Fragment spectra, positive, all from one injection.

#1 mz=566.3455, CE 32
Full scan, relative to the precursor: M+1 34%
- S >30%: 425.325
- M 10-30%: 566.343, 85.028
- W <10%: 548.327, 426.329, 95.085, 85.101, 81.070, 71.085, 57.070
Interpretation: Assigned ions: 425.325 C25H45O5+, 85.028 C4H5O2+. Composition C27H53NO9P+; not identified further. Likely class: Glycerophospholipids. Estimated probability 0.96. Eluted at 390 s.

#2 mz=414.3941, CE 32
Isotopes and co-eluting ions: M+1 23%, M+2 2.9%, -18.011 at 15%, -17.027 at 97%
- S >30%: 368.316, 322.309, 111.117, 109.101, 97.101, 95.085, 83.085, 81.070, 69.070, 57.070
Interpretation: Composition C25H52NO3+; not identified further. This ion alone may not settle the call. Estimated probability 0.98. Eluted at 391 s.

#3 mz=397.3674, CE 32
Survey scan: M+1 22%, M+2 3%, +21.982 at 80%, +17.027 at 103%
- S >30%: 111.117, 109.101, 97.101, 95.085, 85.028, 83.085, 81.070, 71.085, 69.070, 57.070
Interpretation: Assigned ions: 83.085 C6H11+, 69.070 C5H9+. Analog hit: FA 22:1 | [M+H]+ | delta +58.0419 | +C3H6O. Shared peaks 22, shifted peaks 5. Likely C25H48O3, observed as [M+H]+. The formula is firmer than the structure. Eluted at 391 s.

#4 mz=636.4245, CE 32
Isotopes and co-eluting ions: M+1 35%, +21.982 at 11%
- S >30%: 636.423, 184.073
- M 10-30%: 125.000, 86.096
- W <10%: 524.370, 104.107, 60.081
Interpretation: Assigned ions: 524.370 C26H55NO7P+, 184.073 C5H15NO4P+, 125.000 C2H6O4P+, 86.096 C5H12N+. Composition C32H63NO9P+; not identified further. Likely class: Glycerophospholipids. Estimated probability 0.99. Eluted at 391 s.

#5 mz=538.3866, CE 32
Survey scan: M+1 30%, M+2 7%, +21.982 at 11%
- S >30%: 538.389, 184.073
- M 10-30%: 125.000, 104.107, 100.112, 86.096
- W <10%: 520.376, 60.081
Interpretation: Peaks explained: 184.073 C5H15NO4P+, 104.107 C5H14NO+, 100.112 C6H14N+, 86.096 C5H12N+. Lipid: LPC 19:0 (C27H56NO7P, [M+H]+). Eluted at 391 s.

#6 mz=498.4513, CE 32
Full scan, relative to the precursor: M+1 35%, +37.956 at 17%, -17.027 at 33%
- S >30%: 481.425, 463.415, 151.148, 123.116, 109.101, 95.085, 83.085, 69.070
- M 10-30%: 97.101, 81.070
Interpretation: Peaks explained: 481.425 C30H57O4+, 109.101 C8H13+, 95.085 C7H11+. Composition C30H60NO4+; not identified further. Estimated probability 0.98. Eluted at 391 s.

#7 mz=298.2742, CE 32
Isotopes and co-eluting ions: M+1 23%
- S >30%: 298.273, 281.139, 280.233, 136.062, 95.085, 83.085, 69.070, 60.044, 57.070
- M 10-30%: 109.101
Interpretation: Fragment formulas: 109.101 C8H13+, 95.085 C7H11+, 83.085 C6H11+, 69.070 C5H9+, 60.044 C2H6NO+, 57.070 C4H9+. Composition C18H36NO2+; not identified further. Estimated probability 0.94. Eluted at 392 s.

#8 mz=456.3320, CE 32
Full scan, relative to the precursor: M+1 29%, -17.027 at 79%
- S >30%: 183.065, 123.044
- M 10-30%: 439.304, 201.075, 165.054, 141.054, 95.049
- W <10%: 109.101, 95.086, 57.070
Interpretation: Fragment formulas: 183.065 C9H11O4+, 123.044 C7H7O2+. C25H46NO6+; most likely C25H42O6 as [M+NH4]+. No structure assigned. Estimated probability 0.96. Eluted at 394 s.

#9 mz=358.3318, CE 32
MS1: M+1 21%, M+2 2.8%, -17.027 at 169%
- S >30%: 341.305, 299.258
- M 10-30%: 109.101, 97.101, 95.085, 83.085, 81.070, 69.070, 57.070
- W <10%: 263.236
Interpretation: Main product ions: 341.305 C21H41O3+, 299.258 C18H35O3+, 83.085 C6H11+, 69.070 C5H9+. Composition C21H44NO3+; not identified further. Estimated probability 0.97. Eluted at 394 s.

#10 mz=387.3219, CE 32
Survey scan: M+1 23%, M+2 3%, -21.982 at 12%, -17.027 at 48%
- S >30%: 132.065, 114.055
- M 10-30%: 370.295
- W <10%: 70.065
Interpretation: Peaks explained: 132.065 C5H10NO3+, 114.055 C5H8NO2+. C21H43N2O4+; most likely C21H39NO4 as [M+NH4]+. No structure assigned. Estimated probability 0.85. Eluted at 396 s.

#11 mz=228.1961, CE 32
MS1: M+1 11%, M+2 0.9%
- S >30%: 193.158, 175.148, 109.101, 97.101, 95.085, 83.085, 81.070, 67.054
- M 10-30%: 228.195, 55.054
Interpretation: Main product ions: 175.148 C13H19+, 95.085 C7H11+. Composition C13H26NO2+; not identified further. Likely class: Fatty Acyls. Estimated probability 1.00. Eluted at 396 s.

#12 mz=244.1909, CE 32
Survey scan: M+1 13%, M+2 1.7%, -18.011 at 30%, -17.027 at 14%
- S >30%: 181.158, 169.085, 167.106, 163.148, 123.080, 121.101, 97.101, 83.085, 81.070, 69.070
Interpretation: Composition C13H26NO3+; not identified further. Estimated probability 0.99. Eluted at 397 s.

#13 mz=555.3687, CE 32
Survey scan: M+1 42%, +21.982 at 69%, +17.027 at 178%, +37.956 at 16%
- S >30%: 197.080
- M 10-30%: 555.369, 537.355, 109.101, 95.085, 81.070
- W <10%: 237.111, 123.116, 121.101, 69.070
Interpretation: Peaks explained: 197.080 C10H13O4+, 95.085 C7H11+. Composition C34H51O6+; not identified further. Estimated probability 0.94. Eluted at 399 s.

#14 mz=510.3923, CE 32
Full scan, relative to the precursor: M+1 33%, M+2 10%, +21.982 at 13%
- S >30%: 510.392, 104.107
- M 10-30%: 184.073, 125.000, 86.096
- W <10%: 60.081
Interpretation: Fragment formulas: 184.073 C5H15NO4P+, 125.000 C2H6O4P+, 104.107 C5H14NO+, 86.096 C5H12N+. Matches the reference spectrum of LPC O-18:0: C26H56NO6P, ion [M+H]+. Class: ether lysophosphatidylcholine. Eluted at 399 s.

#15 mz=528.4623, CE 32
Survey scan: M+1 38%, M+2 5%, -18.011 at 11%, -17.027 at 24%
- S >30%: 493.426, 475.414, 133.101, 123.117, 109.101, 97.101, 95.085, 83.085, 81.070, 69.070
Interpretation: Assigned ions: 493.426 C31H57O4+, 109.101 C8H13+, 95.085 C7H11+, 69.070 C5H9+. C31H62NO5+; most likely C31H58O5 as [M+NH4]+. No structure assigned. Estimated probability 0.99. Eluted at 399 s.

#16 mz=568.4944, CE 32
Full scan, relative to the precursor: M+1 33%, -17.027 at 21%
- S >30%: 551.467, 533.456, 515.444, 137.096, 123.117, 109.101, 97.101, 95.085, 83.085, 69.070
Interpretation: Assigned ions: 551.467 C34H63O5+, 533.456 C34H61O4+, 109.101 C8H13+, 69.070 C5H9+. C34H66NO5+; most likely C34H62O5 as [M+NH4]+. No structure assigned. Estimated probability 0.92. Eluted at 399 s.

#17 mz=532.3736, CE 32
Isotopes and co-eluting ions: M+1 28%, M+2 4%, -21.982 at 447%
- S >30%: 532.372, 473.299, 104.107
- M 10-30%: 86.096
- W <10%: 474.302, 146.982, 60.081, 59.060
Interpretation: Peaks explained: 473.299 C23H47NaO6P+, 146.982 C2H5NaO4P+, 104.107 C5H14NO+, 86.096 C5H12N+. C26H56NO6P, seen as [M+Na]+: LPC O-18:0. The spectrum gives chain length, not branching or attachment site. Compound class: ether lysophosphatidylcholine. Eluted at 400 s.

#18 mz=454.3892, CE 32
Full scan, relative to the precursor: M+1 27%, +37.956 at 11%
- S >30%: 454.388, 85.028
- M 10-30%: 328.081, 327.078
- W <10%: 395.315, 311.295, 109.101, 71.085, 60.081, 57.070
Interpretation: Assigned ions: 395.315 C24H43O4+, 311.295 C20H39O2+, 85.028 C4H5O2+, 71.085 C5H11+, 60.081 C3H10N+, 57.070 C4H9+. Lipid: CAR 20:1 (C27H51NO4, [M+H]+). The chain is known only by its carbons and double bonds. Eluted at 400 s.

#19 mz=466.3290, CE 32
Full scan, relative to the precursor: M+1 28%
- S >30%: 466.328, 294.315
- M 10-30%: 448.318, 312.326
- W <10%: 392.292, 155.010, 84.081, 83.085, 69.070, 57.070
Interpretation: Peaks explained: 448.318 C23H47NO5P+, 312.326 C20H42NO+, 294.315 C20H40N+. C23H49NO6P+; most likely C23H48NO6P as [M+H]+. No structure assigned. Likely class: Glycerophospholipids. Estimated probability 0.96. Eluted at 403 s.

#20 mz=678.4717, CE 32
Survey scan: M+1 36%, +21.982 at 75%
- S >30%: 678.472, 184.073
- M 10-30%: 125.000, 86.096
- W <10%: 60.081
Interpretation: Fragment formulas: 184.073 C5H15NO4P+, 86.096 C5H12N+. Composition C35H69NO9P+; not identified further. Likely class: Glycerophospholipids. Estimated probability 0.98. Eluted at 403 s.

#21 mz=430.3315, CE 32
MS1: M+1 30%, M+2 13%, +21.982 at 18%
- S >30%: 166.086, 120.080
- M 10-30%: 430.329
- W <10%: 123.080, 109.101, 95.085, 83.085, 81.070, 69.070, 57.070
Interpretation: Main product ions: 166.086 C9H12NO2+, 120.080 C8H10N+, 95.085 C7H11+. C27H44NO3+; most likely C27H43NO3 as [M+H]+. No structure assigned. Likely class: Carboxylic acids and derivatives. Estimated probability 0.94. Eluted at 404 s.

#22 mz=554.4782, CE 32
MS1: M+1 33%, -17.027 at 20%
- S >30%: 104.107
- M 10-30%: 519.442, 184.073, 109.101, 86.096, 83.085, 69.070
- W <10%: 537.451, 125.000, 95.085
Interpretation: Peaks explained: 109.101 C8H13+, 104.107 C5H14NO+, 86.096 C5H12N+, 69.070 C5H9+. Best ion formula, uncertain: C33H64NO5+. Estimated probability 0.53. Eluted at 405 s.

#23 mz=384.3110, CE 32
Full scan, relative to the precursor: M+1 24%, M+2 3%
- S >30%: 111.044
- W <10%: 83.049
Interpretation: C22H42NO4+; most likely C22H38O4 as [M+NH4]+. No structure assigned. Estimated probability 0.98. Eluted at 406 s.

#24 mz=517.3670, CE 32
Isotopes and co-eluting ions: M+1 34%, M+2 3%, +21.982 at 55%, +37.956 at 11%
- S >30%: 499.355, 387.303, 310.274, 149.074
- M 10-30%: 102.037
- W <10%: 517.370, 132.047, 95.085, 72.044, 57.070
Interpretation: Fragments: 499.355 C27H51N2O4S+, 387.303 C21H43N2O2S+, 310.274 C19H36NO2+, 149.074 C5H13N2OS+, 102.037 C4H8NS+, 72.044 C3H6NO+. C27H53N2O5S+; most likely C27H52N2O5S as [M+H]+. No structure assigned. Likely class: Fatty Acyls. Estimated probability 0.98. Eluted at 406 s.
Structure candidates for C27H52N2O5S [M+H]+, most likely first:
- CCCCCCCCCCCCCCCC(=O)SCCNC(=O)CCNC(=O)C(O)C(C)(C)CO (in silico) (0.14)
- CC(C)CCCCCCCCCCCCC(=O)SCCNC(=O)CCNC(=O)C(O)C(C)(C)CO (in silico) (0.03)
- something else (0.83)

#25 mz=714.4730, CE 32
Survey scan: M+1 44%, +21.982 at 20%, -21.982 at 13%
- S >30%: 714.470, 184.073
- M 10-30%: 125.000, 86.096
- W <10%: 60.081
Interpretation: Fragments: 184.073 C5H15NO4P+, 125.000 C2H6O4P+, 86.096 C5H12N+, 60.081 C3H10N+. Composition C38H69NO9P+; not identified further. Likely class: Glycerophospholipids. Estimated probability 0.90. Eluted at 406 s.

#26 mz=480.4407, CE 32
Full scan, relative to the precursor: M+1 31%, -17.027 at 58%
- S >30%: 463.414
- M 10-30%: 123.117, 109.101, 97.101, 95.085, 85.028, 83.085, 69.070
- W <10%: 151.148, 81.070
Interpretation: Composition C30H58NO3+; not identified further. This ion alone may not settle the call. Estimated probability 0.91. Eluted at 407 s.

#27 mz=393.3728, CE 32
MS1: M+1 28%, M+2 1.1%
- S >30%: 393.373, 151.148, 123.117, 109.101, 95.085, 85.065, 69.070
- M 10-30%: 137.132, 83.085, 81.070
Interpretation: Peaks explained: 151.148 C11H19+, 109.101 C8H13+, 95.085 C7H11+, 69.070 C5H9+. Composition C26H49O2+; not identified further. Estimated probability 0.97. Eluted at 407 s.

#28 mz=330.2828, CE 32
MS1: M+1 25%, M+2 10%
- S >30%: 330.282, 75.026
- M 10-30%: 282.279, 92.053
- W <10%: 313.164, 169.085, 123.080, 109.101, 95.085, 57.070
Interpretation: C19H40NOS+; most likely C19H39NOS as [M+H]+. No structure assigned. Estimated probability 0.92. Eluted at 407 s.

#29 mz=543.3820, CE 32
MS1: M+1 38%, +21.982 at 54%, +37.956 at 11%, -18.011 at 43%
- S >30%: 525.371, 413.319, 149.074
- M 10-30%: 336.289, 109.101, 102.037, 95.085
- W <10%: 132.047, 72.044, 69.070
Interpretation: Main product ions: 525.371 C29H53N2O4S+, 413.319 C23H45N2O2S+, 336.289 C21H38NO2+, 149.074 C5H13N2OS+. C29H55N2O5S+; most likely C29H54N2O5S as [M+H]+. No structure assigned. Estimated probability 0.91. Eluted at 408 s.
Structure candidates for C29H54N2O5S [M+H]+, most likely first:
- CCCCCCCCC=CCCCCCCCC(=O)SCCNC(=O)CCNC(=O)C(O)C(C)(C)CO (in silico) (0.11)
- something else (0.89)

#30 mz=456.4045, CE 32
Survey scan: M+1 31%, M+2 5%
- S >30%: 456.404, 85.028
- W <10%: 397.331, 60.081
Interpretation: Fragments: 397.331 C24H45O4+, 85.028 C4H5O2+, 60.081 C3H10N+. Lipid: CAR 20:0 (C27H53NO4, [M+H]+). Branching and the place of the chain on the backbone are not determined. Eluted at 409 s.

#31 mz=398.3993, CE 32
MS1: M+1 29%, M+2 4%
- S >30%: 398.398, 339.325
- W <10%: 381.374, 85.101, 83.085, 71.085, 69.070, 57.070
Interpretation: Fragments: 339.325 C22H43O2+, 71.085 C5H11+, 69.070 C5H9+, 57.070 C4H9+. C25H52NO2+; most likely C25H52NO2 as [M]+. No structure assigned. Estimated probability 0.81. Eluted at 410 s.
Structure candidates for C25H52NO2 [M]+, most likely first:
- 2-icosanoyloxyethyl(trimethyl)azanium, CCCCCCCCCCCCCCCCCCCC(=O)OCC[N+](C)(C)C (in silico) (0.19)
- something else (0.81)

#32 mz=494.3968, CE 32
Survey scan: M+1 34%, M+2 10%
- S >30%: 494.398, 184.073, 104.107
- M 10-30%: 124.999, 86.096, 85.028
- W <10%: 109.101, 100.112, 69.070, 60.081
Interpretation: Fragments: 184.073 C5H15NO4P+, 104.107 C5H14NO+, 86.096 C5H12N+, 85.028 C4H5O2+. Composition C26H57NO5P+; not identified further. Estimated probability 0.98. Eluted at 414 s.

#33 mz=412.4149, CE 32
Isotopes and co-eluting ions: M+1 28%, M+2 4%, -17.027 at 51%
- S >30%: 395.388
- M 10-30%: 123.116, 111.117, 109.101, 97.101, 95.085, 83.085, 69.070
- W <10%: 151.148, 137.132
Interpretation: Main product ions: 395.388 C26H51O2+, 111.117 C8H15+, 109.101 C8H13+, 97.101 C7H13+, 83.085 C6H11+, 69.070 C5H9+. C26H54NO2+; most likely C26H50O2 as [M+NH4]+. No structure assigned. Estimated probability 0.95. Eluted at 416 s.

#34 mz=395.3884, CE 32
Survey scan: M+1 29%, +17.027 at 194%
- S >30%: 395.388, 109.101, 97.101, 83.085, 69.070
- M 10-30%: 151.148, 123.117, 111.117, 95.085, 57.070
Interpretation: Main product ions: 109.101 C8H13+, 97.101 C7H13+, 83.085 C6H11+, 69.070 C5H9+. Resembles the [M+H]+ spectrum of FA 22:1 (m/z 339.3258); the precursor differs by +C4H8. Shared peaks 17, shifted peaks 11. So [M+H]+ of C26H50O2. Likely change: C4H8 more (longer chain). The scaffold is a hypothesis. May be an in-source fragment of scan 33. Eluted at 416 s.

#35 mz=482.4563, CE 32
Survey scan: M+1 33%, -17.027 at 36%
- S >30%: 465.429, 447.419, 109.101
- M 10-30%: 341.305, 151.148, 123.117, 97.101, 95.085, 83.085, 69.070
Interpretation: Fragment formulas: 465.429 C30H57O3+, 447.419 C30H55O2+, 109.101 C8H13+. Composition C30H60NO3+; not identified further. Estimated probability 0.96. Eluted at 417 s.

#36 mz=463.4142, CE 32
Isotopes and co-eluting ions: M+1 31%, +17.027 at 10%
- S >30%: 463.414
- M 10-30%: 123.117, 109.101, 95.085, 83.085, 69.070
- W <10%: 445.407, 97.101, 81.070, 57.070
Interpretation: Main product ions: 109.101 C8H13+, 97.101 C7H13+, 95.085 C7H11+, 83.085 C6H11+, 69.070 C5H9+, 57.070 C4H9+. Best ion formula, uncertain: C30H55O3+. Estimated probability 0.88. Eluted at 417 s.

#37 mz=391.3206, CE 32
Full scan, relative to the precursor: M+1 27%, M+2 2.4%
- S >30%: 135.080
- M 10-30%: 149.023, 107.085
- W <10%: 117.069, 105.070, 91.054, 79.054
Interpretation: Main product ions: 135.080 C9H11O+, 117.069 C9H9+, 107.085 C8H11+, 91.054 C7H7+, 79.054 C6H7+. Composition C25H43O3+; not identified further. Estimated probability 0.90. Eluted at 417 s.

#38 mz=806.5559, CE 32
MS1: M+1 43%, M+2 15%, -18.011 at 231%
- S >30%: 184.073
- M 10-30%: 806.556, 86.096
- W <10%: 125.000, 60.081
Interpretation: Fragment formulas: 184.073 C5H15NO4P+, 86.096 C5H12N+. Composition C42H81NO11P+; not identified further. Likely class: Glycerophospholipids. Estimated probability 0.96. Eluted at 418 s.

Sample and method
Organism: Mus musculus
Mass spectrometer: Thermo Q Exactive HF hybrid Orbitrap
Medium: standard chow diet
Material: liver
Dataset: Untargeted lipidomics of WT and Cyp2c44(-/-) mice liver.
